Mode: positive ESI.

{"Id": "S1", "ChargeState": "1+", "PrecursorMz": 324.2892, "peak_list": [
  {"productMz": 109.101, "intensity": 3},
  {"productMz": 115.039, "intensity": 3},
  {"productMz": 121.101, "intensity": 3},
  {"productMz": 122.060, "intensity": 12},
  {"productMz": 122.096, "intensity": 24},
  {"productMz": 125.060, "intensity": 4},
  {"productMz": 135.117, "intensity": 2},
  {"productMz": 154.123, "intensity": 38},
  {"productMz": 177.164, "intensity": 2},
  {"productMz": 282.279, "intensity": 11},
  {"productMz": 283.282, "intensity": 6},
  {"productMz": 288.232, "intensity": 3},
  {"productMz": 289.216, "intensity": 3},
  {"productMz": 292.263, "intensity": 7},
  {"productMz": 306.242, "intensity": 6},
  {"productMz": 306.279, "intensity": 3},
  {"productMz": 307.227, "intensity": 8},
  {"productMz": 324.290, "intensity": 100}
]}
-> Composition C20H38NO2+; not identified further. (p = 1.00). Observed at 347 s.
Peak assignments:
m/z 324.290 C20H38NO2+ (precursor)
m/z 306.279 C20H36NO+ (loss of H2O)
m/z 292.263 C19H34NO+ (loss of CH4O)
m/z 282.279 C18H36NO+ (loss of C2H2O)
m/z 177.164 C13H21+ (loss of C7H17NO2)
m/z 154.123 C9H16NO+ (loss of C11H22O)
m/z 135.117 C10H15+ (loss of C10H23NO2)
m/z 125.060 C7H9O2+ (loss of C13H29N)
m/z 122.096 C8H12N+
m/z 122.060 C7H8NO+
m/z 121.101 C9H13+
m/z 109.101 C8H13+

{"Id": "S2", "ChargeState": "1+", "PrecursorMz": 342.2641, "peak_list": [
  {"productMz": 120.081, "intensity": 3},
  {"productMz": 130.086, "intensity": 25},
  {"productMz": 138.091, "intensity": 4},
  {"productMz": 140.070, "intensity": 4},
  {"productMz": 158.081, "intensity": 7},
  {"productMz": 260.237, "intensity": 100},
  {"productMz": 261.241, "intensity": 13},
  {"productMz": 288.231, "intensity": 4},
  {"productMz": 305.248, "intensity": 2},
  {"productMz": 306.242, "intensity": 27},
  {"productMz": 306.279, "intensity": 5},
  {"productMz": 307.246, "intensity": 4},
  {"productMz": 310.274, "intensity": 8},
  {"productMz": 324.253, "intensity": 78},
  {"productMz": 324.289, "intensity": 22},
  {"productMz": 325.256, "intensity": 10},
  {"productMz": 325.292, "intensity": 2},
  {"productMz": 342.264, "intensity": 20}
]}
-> Composition C19H36NO4+; not identified further. (p = 0.97). Observed at 350 s.
Peak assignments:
m/z 342.264 C19H36NO4+ (precursor)
m/z 324.253 C19H34NO3+ (loss of H2O)
m/z 306.242 C19H32NO2+ (loss of 2 H2O)
m/z 288.231 C19H30NO+ (loss of 3 H2O)
m/z 260.237 C18H30N+ (loss of CH6O4)
m/z 158.081 C7H12NO3+ (loss of C12H24O)
m/z 140.070 C7H10NO2+
m/z 130.086 C6H12NO2+

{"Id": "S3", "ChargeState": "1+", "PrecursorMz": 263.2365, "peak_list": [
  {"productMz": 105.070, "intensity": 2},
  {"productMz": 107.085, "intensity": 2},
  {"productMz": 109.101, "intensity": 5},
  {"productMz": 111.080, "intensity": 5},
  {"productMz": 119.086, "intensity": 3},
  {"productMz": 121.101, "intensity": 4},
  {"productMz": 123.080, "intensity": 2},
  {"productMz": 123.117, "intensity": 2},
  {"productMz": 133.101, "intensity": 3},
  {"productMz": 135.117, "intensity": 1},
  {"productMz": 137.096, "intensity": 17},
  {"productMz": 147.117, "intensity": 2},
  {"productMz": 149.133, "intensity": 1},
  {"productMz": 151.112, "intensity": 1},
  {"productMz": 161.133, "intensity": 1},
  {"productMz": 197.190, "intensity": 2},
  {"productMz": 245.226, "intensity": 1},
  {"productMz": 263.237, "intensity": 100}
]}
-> Composition C18H31O+; not identified further. (p = 1.00). Observed at 351 s.
Peak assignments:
m/z 263.237 C18H31O+ (precursor)
m/z 245.226 C18H29+ (loss of H2O)
m/z 197.190 C13H25O+ (loss of C5H6)
m/z 161.133 C12H17+ (loss of C6H14O)
m/z 151.112 C10H15O+ (loss of C8H16)
m/z 149.133 C11H17+ (loss of C7H14O)
m/z 147.117 C11H15+ (loss of C7H16O)
m/z 137.096 C9H13O+ (loss of C9H18)
m/z 135.117 C10H15+ (loss of C8H16O)
m/z 133.101 C10H13+ (loss of C8H18O)
m/z 123.117 C9H15+ (loss of C9H16O)
m/z 123.080 C8H11O+ (loss of C10H20)
m/z 121.101 C9H13+ (loss of C9H18O)
m/z 119.086 C9H11+ (loss of C9H20O)
m/z 111.080 C7H11O+ (loss of C11H20)
m/z 109.101 C8H13+ (loss of C10H18O)
m/z 107.085 C8H11+ (loss of C10H20O)
m/z 105.070 C8H9+ (loss of C10H22O)

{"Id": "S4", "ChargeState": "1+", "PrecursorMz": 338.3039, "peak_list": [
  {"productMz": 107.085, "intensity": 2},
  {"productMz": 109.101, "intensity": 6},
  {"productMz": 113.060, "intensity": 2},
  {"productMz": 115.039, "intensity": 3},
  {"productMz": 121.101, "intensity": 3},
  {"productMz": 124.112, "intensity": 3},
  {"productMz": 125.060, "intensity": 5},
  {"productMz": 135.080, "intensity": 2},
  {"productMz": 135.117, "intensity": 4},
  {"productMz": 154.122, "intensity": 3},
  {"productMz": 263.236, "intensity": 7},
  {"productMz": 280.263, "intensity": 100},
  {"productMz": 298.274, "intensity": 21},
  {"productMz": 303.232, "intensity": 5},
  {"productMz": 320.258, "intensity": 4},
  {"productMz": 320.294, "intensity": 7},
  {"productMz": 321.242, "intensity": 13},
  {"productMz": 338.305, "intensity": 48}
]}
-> Composition C21H40NO2+; not identified further. (p = 0.99). Observed at 355 s.
Peak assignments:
m/z 338.305 C21H40NO2+ (precursor)
m/z 320.294 C21H38NO+ (loss of H2O)
m/z 298.274 C18H36NO2+ (loss of C3H4)
m/z 280.263 C18H34NO+ (loss of C3H6O)
m/z 263.236 C18H31O+ (loss of C3H9NO)
m/z 135.117 C10H15+
m/z 125.060 C7H9O2+
m/z 109.101 C8H13+

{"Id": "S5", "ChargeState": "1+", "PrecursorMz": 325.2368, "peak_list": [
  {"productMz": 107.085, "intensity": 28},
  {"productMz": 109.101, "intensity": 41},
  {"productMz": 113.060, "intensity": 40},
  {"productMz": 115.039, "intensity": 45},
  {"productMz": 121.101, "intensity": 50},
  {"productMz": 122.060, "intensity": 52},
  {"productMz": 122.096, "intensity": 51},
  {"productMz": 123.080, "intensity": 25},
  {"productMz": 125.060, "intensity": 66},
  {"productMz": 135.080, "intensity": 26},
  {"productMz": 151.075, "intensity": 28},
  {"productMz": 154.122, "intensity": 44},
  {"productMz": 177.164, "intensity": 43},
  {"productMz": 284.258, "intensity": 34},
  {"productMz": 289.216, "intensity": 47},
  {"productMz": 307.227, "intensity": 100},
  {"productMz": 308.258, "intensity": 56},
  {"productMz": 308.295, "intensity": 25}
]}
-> Composition C19H33O4+; not identified further. (p = 0.91). Observed at 355 s.
Peak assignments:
m/z 307.227 C19H31O3+ (loss of H2O)
m/z 289.216 C19H29O2+ (loss of 2 H2O)
m/z 177.164 C13H21+ (loss of C6H12O4)
m/z 151.075 C9H11O2+ (loss of C10H22O2)
m/z 135.080 C9H11O+ (loss of C10H22O3)
m/z 125.060 C7H9O2+
m/z 123.080 C8H11O+
m/z 121.101 C9H13+
m/z 115.039 C5H7O3+
m/z 113.060 C6H9O2+
m/z 109.101 C8H13+
m/z 107.085 C8H11+

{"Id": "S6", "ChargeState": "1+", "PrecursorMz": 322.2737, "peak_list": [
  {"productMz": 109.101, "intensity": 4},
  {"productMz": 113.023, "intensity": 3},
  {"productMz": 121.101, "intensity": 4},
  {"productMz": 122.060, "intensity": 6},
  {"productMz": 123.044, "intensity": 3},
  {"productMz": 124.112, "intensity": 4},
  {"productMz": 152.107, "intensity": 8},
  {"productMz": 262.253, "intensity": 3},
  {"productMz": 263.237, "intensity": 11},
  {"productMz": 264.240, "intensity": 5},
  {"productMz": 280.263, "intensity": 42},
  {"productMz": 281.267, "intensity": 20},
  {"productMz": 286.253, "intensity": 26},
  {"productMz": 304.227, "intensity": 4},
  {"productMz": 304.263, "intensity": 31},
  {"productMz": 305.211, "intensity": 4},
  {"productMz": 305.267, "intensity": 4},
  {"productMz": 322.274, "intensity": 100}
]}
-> Composition C20H36NO2+; not identified further. (p = 1.00). Observed at 357 s.
Peak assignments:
m/z 322.274 C20H36NO2+ (precursor)
m/z 304.263 C20H34NO+ (loss of H2O)
m/z 286.253 C20H32N+ (loss of 2 H2O)
m/z 280.263 C18H34NO+ (loss of C2H2O)
m/z 263.237 C18H31O+ (loss of C2H5NO)
m/z 262.253 C18H32N+ (loss of C2H4O2)
m/z 152.107 C9H14NO+ (loss of C11H22O)
m/z 124.112 C8H14N+ (loss of C12H22O2)
m/z 123.044 C7H7O2+ (loss of C13H29N)
m/z 122.060 C7H8NO+
m/z 121.101 C9H13+
m/z 109.101 C8H13+

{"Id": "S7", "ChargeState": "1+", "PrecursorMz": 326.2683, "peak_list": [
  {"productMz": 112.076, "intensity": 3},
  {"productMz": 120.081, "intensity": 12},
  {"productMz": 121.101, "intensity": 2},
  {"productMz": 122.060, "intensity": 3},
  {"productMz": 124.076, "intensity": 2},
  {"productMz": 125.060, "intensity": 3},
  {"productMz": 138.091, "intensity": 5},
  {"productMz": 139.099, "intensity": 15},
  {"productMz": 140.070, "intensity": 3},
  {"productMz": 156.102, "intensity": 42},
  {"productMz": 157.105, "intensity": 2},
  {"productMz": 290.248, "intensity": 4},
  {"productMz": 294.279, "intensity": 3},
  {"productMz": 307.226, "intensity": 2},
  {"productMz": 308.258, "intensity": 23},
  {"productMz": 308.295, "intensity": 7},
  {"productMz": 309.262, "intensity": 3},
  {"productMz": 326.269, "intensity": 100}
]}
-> Likely formula C19H35NO3 ([M+H]+, ion C19H36NO3+). (p = 0.86). Observed at 360 s.
Peak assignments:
m/z 326.269 C19H36NO3+ (precursor)
m/z 308.258 C19H34NO2+ (loss of H2O)
m/z 290.248 C19H32NO+ (loss of 2 H2O)
m/z 156.102 C8H14NO2+ (loss of C11H22O)
m/z 140.070 C7H10NO2+ (loss of C12H26O)
m/z 138.091 C8H12NO+ (loss of C11H24O2)
m/z 125.060 C7H9O2+
m/z 124.076 C7H10NO+
m/z 122.060 C7H8NO+
m/z 120.081 C8H10N+
m/z 112.076 C6H10NO+

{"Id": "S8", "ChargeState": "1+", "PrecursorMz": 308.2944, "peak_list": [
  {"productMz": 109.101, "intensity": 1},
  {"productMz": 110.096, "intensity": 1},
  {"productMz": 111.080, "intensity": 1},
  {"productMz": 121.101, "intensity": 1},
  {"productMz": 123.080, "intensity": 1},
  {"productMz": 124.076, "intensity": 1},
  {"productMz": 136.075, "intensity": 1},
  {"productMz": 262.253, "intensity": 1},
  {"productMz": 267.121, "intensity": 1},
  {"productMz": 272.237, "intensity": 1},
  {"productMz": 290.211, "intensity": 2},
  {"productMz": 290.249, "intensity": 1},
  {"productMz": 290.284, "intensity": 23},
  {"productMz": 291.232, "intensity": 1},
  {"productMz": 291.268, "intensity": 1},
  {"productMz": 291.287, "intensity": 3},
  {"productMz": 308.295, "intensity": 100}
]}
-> Composition C20H38NO+; not identified further. (p = 0.99). Observed at 364 s.
Peak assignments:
m/z 308.295 C20H38NO+ (precursor)
m/z 290.284 C20H36N+ (loss of H2O)
m/z 262.253 C18H32N+ (loss of C2H6O)
m/z 111.080 C7H11O+ (loss of C13H27N)
m/z 110.096 C7H12N+ (loss of C13H26O)

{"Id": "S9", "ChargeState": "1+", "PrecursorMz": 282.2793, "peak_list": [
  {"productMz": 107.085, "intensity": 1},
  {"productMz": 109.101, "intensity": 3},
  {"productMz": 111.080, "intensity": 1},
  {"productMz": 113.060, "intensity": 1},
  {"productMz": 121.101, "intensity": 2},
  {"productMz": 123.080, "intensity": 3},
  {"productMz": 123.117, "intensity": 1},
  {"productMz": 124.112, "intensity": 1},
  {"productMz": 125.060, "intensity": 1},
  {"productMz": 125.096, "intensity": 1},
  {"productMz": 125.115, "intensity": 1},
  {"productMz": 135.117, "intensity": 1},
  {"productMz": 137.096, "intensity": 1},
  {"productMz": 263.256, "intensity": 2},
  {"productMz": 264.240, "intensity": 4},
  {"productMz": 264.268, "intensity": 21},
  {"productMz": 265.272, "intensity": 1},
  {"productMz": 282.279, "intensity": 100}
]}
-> Composition C18H36NO+; not identified further. (p = 0.99). Observed at 366 s.
Peak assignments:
m/z 282.279 C18H36NO+ (precursor)
m/z 264.268 C18H34N+ (loss of H2O)
m/z 137.096 C9H13O+ (loss of C9H23N)
m/z 135.117 C10H15+ (loss of C8H21NO)
m/z 125.096 C8H13O+ (loss of C10H23N)
m/z 124.112 C8H14N+ (loss of C10H22O)
m/z 123.117 C9H15+ (loss of C9H21NO)
m/z 123.080 C8H11O+ (loss of C10H25N)
m/z 121.101 C9H13+ (loss of C9H23NO)
m/z 111.080 C7H11O+ (loss of C11H25N)
m/z 109.101 C8H13+ (loss of C10H23NO)
m/z 107.085 C8H11+ (loss of C10H25NO)

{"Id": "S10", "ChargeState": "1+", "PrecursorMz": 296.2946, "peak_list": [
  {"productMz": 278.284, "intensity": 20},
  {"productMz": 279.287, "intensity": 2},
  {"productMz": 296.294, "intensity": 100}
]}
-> Composition C19H38NO+; not identified further. (p = 1.00). Observed at 368 s.
Peak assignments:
m/z 296.294 C19H38NO+ (precursor)
m/z 278.284 C19H36N+ (loss of H2O)

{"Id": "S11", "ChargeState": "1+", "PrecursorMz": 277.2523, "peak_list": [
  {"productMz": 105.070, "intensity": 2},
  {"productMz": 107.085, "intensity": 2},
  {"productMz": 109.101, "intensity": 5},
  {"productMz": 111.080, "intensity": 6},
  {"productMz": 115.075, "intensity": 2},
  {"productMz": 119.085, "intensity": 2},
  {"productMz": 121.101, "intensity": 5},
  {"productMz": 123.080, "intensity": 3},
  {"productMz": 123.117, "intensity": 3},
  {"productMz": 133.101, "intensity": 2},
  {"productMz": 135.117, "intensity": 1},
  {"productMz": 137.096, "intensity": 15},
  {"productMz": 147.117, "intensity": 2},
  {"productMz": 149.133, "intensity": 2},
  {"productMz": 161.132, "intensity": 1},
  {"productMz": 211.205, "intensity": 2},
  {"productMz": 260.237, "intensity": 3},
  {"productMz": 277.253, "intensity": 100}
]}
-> Composition C19H33O+; not identified further. (p = 0.98). Observed at 370 s.
Peak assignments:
m/z 277.253 C19H33O+ (precursor)
m/z 211.205 C14H27O+ (loss of C5H6)
m/z 161.132 C12H17+ (loss of C7H16O)
m/z 149.133 C11H17+ (loss of C8H16O)
m/z 147.117 C11H15+ (loss of C8H18O)
m/z 137.096 C9H13O+ (loss of C10H20)
m/z 135.117 C10H15+ (loss of C9H18O)
m/z 133.101 C10H13+ (loss of C9H20O)
m/z 123.117 C9H15+ (loss of C10H18O)
m/z 123.080 C8H11O+ (loss of C11H22)
m/z 121.101 C9H13+ (loss of C10H20O)
m/z 119.085 C9H11+ (loss of C10H22O)
m/z 111.080 C7H11O+ (loss of C12H22)
m/z 109.101 C8H13+ (loss of C11H20O)
m/z 107.085 C8H11+ (loss of C11H22O)
m/z 105.070 C8H9+ (loss of C11H24O)

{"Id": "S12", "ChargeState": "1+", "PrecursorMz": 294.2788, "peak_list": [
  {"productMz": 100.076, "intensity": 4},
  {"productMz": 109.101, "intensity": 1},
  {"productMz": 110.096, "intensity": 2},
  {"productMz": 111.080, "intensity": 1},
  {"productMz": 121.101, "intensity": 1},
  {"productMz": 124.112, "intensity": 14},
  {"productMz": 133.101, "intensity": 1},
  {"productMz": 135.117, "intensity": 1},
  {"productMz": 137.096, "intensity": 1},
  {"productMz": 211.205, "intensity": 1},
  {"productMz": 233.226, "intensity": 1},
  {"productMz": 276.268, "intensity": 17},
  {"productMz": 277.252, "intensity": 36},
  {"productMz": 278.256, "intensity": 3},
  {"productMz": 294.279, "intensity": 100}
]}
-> Composition C19H36NO+; not identified further. (p = 0.99). Observed at 376 s.
Peak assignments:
m/z 294.279 C19H36NO+ (precursor)
m/z 277.252 C19H33O+ (loss of NH3)
m/z 276.268 C19H34N+ (loss of H2O)
m/z 124.112 C8H14N+ (loss of C11H22O)
m/z 110.096 C7H12N+ (loss of C12H24O)
m/z 100.076 C5H10NO+ (loss of C14H26)

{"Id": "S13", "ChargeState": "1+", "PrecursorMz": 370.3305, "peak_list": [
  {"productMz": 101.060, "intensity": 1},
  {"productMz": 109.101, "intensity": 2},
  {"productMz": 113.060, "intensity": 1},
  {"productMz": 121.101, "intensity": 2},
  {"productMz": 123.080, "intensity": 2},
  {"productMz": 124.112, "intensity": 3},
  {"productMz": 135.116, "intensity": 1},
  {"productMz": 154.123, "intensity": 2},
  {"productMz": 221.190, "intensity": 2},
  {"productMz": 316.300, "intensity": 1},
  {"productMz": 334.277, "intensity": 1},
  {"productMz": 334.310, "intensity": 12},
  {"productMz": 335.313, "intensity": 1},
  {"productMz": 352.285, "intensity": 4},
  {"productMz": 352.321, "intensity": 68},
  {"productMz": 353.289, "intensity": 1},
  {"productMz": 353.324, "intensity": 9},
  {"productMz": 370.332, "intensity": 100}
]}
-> Likely formula C22H43NO3 ([M+H]+, ion C22H44NO3+). (p = 0.86). Observed at 378 s.
Peak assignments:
m/z 370.332 C22H44NO3+ (precursor)
m/z 352.321 C22H42NO2+ (loss of H2O)
m/z 334.310 C22H40NO+ (loss of 2 H2O)
m/z 124.112 C8H14N+

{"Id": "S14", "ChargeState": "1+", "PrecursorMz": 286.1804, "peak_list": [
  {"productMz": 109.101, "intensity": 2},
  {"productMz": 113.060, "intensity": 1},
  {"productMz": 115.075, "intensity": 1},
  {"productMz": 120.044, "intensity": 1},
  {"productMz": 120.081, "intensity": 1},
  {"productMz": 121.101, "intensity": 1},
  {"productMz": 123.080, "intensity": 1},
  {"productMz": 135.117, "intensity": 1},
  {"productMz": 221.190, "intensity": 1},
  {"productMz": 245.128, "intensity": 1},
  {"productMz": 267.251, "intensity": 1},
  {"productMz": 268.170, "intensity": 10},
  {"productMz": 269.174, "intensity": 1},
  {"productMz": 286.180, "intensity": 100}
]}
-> Composition C18H24NO2+; not identified further. (p = 0.95). Observed at 384 s.
Chance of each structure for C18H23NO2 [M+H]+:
CC12CCC3c4ccc(N=O)cc4CCC3C1CCC2O 38%
CC12CCC3c4ccc(O)cc4C(=N)CC3C1CCC2O 6%
COc1ccc(NC=C2C(=O)C3(C)CCC2C3(C)C)cc1 3%
none of these 53%
Peak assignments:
m/z 286.180 C18H24NO2+ (precursor)
m/z 268.170 C18H22NO+ (loss of H2O)
m/z 135.117 C10H15+ (loss of C8H9NO2)
m/z 123.080 C8H11O+ (loss of C10H13NO)
m/z 121.101 C9H13+ (loss of C9H11NO2)
m/z 120.081 C8H10N+ (loss of C10H14O2)
m/z 120.044 C7H6NO+ (loss of C11H18O)
m/z 115.075 C6H11O2+ (loss of C12H13N)
m/z 113.060 C6H9O2+ (loss of C12H15N)
m/z 109.101 C8H13+ (loss of C10H11NO2)

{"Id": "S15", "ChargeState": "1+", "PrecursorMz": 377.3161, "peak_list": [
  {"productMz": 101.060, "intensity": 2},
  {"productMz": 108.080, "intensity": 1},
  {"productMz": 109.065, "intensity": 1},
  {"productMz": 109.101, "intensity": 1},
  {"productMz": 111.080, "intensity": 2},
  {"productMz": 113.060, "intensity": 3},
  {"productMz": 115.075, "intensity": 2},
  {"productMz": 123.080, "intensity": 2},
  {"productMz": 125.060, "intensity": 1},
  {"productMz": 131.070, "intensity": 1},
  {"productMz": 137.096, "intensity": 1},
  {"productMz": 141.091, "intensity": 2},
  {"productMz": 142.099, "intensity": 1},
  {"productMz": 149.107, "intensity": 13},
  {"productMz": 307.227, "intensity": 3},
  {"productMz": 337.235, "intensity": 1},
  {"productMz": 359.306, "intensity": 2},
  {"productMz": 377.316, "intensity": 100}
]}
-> Ion formula probably C23H41N2O2+. (p = 0.56). Observed at 387 s.
Peak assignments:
m/z 377.316 C23H41N2O2+ (precursor)
m/z 359.306 C23H39N2O+ (loss of H2O)
m/z 149.107 C9H13N2+
m/z 141.091 C8H13O2+
m/z 137.096 C9H13O+
m/z 125.060 C7H9O2+
m/z 123.080 C8H11O+
m/z 115.075 C6H11O2+
m/z 113.060 C6H9O2+
m/z 111.080 C7H11O+
m/z 109.101 C8H13+
m/z 109.065 C7H9O+
m/z 108.080 C7H10N+
m/z 101.060 C5H9O2+

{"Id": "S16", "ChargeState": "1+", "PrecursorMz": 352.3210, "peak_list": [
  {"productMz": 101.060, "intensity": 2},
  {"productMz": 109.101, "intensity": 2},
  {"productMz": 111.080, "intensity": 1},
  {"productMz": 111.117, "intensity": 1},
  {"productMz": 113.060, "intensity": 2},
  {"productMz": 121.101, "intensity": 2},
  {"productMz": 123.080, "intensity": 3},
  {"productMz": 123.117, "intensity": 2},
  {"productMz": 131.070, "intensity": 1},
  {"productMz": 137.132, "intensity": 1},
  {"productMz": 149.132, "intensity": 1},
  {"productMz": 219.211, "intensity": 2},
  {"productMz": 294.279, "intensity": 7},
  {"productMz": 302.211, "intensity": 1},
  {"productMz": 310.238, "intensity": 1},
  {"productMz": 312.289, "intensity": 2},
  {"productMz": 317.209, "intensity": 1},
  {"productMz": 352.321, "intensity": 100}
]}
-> Composition C22H42NO2+; not identified further. (p = 0.98). Observed at 388 s.
Peak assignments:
m/z 352.321 C22H42NO2+ (precursor)
m/z 312.289 C19H38NO2+ (loss of C3H4)
m/z 294.279 C19H36NO+ (loss of C3H6O)
m/z 219.211 C16H27+ (loss of C6H15NO2)
m/z 149.132 C11H17+
m/z 137.132 C10H17+
m/z 123.117 C9H15+
m/z 123.080 C8H11O+
m/z 121.101 C9H13+
m/z 113.060 C6H9O2+
m/z 111.117 C8H15+
m/z 111.080 C7H11O+
m/z 109.101 C8H13+
m/z 101.060 C5H9O2+

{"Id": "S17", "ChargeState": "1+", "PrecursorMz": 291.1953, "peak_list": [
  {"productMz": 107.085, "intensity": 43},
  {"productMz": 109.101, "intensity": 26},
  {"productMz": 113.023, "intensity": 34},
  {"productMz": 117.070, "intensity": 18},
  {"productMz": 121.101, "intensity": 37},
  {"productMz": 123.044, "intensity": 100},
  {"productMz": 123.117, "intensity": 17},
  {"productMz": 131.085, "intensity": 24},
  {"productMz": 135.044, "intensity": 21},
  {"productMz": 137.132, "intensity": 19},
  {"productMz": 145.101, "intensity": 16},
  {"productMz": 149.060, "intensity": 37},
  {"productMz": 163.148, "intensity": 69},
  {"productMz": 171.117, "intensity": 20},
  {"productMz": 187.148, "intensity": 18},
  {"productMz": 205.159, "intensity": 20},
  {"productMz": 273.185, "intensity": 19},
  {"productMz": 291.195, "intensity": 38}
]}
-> Composition C18H27O3+; not identified further. (p = 1.00). Observed at 395 s.
Peak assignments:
m/z 291.195 C18H27O3+ (precursor)
m/z 273.185 C18H25O2+ (loss of H2O)
m/z 205.159 C14H21O+ (loss of C4H6O2)
m/z 187.148 C14H19+ (loss of C4H8O3)
m/z 171.117 C13H15+ (loss of C5H12O3)
m/z 163.148 C12H19+ (loss of C6H8O3)
m/z 149.060 C9H9O2+ (loss of C9H18O)
m/z 145.101 C11H13+ (loss of C7H14O3)
m/z 137.132 C10H17+ (loss of C8H10O3)
m/z 135.044 C8H7O2+ (loss of C10H20O)
m/z 131.085 C10H11+ (loss of C8H16O3)
m/z 123.117 C9H15+ (loss of C9H12O3)
m/z 123.044 C7H7O2+ (loss of C11H20O)
m/z 121.101 C9H13+ (loss of C9H14O3)
m/z 117.070 C9H9+ (loss of C9H18O3)
m/z 113.023 C5H5O3+ (loss of C13H22)
m/z 109.101 C8H13+ (loss of C10H14O3)
m/z 107.085 C8H11+ (loss of C10H16O3)

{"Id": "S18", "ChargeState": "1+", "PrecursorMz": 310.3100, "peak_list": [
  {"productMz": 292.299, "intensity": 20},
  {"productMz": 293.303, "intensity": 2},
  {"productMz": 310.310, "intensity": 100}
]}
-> Composition C20H40NO+; not identified further. (p = 0.99). Observed at 398 s.
Peak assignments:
m/z 310.310 C20H40NO+ (precursor)
m/z 292.299 C20H38N+ (loss of H2O)

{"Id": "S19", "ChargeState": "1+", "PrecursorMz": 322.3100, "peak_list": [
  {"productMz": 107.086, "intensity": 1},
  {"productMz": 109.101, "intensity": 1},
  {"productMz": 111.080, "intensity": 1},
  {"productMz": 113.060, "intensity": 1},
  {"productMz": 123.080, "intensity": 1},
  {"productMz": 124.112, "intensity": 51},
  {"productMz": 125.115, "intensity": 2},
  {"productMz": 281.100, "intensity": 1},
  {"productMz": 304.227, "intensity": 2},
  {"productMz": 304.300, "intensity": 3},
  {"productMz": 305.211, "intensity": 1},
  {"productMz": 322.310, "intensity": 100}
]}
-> Ion formula probably C21H40NO+. (p = 0.87). Observed at 400 s.
Peak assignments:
m/z 322.310 C21H40NO+ (precursor)
m/z 304.300 C21H38N+ (loss of H2O)
m/z 124.112 C8H14N+ (loss of C13H26O)

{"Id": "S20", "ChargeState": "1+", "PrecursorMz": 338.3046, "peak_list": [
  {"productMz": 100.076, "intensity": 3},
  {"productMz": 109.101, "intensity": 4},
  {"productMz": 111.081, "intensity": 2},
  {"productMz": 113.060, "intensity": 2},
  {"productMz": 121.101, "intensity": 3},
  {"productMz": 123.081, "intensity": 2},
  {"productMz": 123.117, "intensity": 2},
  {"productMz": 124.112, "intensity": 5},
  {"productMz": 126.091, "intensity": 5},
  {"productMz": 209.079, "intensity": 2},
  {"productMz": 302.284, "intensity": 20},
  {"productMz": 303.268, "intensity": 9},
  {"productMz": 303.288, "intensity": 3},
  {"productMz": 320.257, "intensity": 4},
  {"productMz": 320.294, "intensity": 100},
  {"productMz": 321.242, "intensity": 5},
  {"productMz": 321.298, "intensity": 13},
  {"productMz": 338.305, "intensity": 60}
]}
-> Likely formula C21H39NO2 ([M+H]+, ion C21H40NO2+). (p = 0.85). Observed at 401 s.
Peak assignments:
m/z 338.305 C21H40NO2+ (precursor)
m/z 320.294 C21H38NO+ (loss of H2O)
m/z 303.268 C21H35O+ (loss of H2O + NH3)
m/z 302.284 C21H36N+ (loss of 2 H2O)
m/z 126.091 C7H12NO+
m/z 124.112 C8H14N+

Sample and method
Organism: Streptomyces sp.
Instrument: Q Exactive
Method: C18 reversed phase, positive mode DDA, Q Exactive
Medium: ISP-2 agar
Material: culture extract
Time: 14 days
Extract: methanol
Dataset: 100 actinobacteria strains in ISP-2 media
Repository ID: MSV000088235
